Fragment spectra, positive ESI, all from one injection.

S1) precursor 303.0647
186.022,1000 [C7H8NO3S+]  257.059,543 [C10H13N2O4S+]
214.017,310 [C8H8NO4S+]  243.044,296 [C9H11N2O4S+]
140.017,277 [C6H6NOS+]  158.027,190 [C6H8NO2S+]
271.039,176 [C10H11N2O5S+]  112.022,145 [C5H6NS+]
116.017,103 [C4H6NOS+]  197.038,89 [C8H9N2O2S+]
Assignment: Ion C11H15N2O6S+, likely [M+H]+ of C11H14N2O6S; structure open. Class: Carboxylic acids and derivatives. tR 2.3 min.

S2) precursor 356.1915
85.029,1000 [C4H5O2+]  339.115,691
99.044,599 [C5H7O2+]  127.039,528 [C6H7O3+]
87.044,485 [C4H7O2+]  111.044,412 [C6H7O2+]
97.029,360 [C5H5O2+]  321.104,341
115.039,308 [C5H7O3+]  83.049,304 [C5H7O+]
Assignment: Ion C14H30NO9+, likely [M+NH4]+ of C14H26O9; structure open. tR 1.3 min.

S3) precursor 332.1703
172.097,1000 [C8H14NO3+]  98.060,619 [C5H8NO+]
80.050,610 [C5H6N+]  297.097,411
251.092,252 [C13H15O5+]  154.086,248 [C8H12NO2+]
279.086,241  269.102,239 [C13H17O6+]
279.123,220 [C15H19O5+]  315.107,213
Assignment: Composition C15H26NO7+; not identified further. tR 3.0 min.

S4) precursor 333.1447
333.145,1000 [C17H21N2O5+ (precursor)]  315.134,382 [C17H19N2O4+]
301.118,230 [C16H17N2O4+]  283.107,104 [C16H15N2O3+]
241.098,80 [C14H13N2O2+]  255.113,60 [C15H15N2O2+]
273.123,40 [C15H17N2O3+]  242.104,39
287.139,34 [C16H19N2O3+]  229.098,29 [C13H13N2O2+]
Assignment: Ion C17H21N2O5+, likely [M+H]+ of C17H20N2O5; structure open. tR 2.7 min.

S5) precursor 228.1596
228.159,1000 [C12H22NO3+ (precursor)]  136.112,259 [C9H14N+]
154.123,215 [C9H16NO+]  210.149,193 [C12H20NO2+]
119.086,126 [C9H11+]  133.101,112 [C10H13+]
210.113,62  184.087,61
210.185,60  156.102,58 [C8H14NO2+]
Assignment: Ion C12H22NO3+, likely [M+H]+ of C12H21NO3; structure open. tR 2.8 min.

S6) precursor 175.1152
113.096,1000 [C7H13O+]  175.115,427 [C9H19OS+ (precursor)]
85.029,311  99.044,196
111.044,127  83.049,115 [C5H7O+]
87.044,113  75.044,113
101.060,93  85.065,78 [C5H9O+]
Assignment: Composition C9H19OS+; not identified further. tR 2.3 min.

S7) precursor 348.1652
316.139,1000 [C14H22NO7+]  313.091,439
285.097,422 [C13H17O7+]  271.081,403 [C12H15O7+]
267.086,395 [C13H15O6+]  207.065,395
295.118,357 [C15H19O6+]  295.081,348
313.128,302 [C15H21O7+]  249.076,226 [C13H13O5+]
Assignment: Composition C15H26NO8+; not identified further. tR 2.5 min.

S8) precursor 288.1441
137.060,1000 [C8H9O2+]  210.076,771 [C10H12NO4+]
85.065,666 [C5H9O+]  93.070,583 [C7H9+]
143.107,550 [C8H15O2+]  253.107,472 [C13H17O5+]
111.081,459 [C7H11O+]  238.107,322 [C12H16NO4+]
210.112,298 [C11H16NO3+]  271.117,291 [C13H19O6+]
Assignment: Composition C13H22NO6+; not identified further. tR 3.3 min.

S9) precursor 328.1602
97.028,1000 [C5H5O2+]  87.044,765 [C4H7O2+]
85.029,628 [C4H5O2+]  115.039,567 [C5H7O3+]
75.044,396 [C3H7O2+]  111.044,374 [C6H7O2+]
225.076,370 [C11H13O5+]  169.050,359 [C8H9O4+]
129.055,324 [C6H9O3+]  133.050,318 [C5H9O4+]
Assignment: Ion C12H26NO9+, likely [M+NH4]+ of C12H22O9; structure open. Class: Organooxygen compounds. tR 1.0 min.

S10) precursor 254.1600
99.044,1000 [C5H7O2+]  205.107,223 [C9H17O5+]
237.133,219 [C10H21O6+]  87.044,190 [C4H7O2+]
89.060,112 [C4H9O2+]  131.070,101 [C6H11O3+]
133.086,66 [C6H13O3+]  117.055,64 [C5H9O3+]
218.154,46  236.164,41
Assignment: Composition C10H24NO6+; not identified further. tR 3.3 min.

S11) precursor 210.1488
210.149,1000 [C12H20NO2+ (precursor)]  85.029,302 [C4H5O2+]
101.060,224 [C5H9O2+]  99.044,196 [C5H7O2+]
87.044,99 [C4H7O2+]  129.055,96
143.070,76  83.049,74 [C5H7O+]
192.101,70  111.044,66 [C6H7O2+]
Assignment: Composition C12H20NO2+; not identified further. tR 1.8 min.

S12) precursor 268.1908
268.191,1000 [C15H26NO3+ (precursor)]  250.181,214 [C15H24NO2+]
236.092,67  250.108,64
99.044,62 [C5H7O2+]  250.144,50
251.139,41  123.104,40
117.055,39 [C5H9O3+]  208.096,38
Assignment: Composition C15H26NO3+; not identified further. tR 3.2 min.

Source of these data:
Source given for the study: Ocean Environmental Samples
Instrument: Q Exactive
Sample metadata: method: Q Exactive LC-MS
Project: 220420 PlumesBlooms EnvMetabOrbi
MassIVE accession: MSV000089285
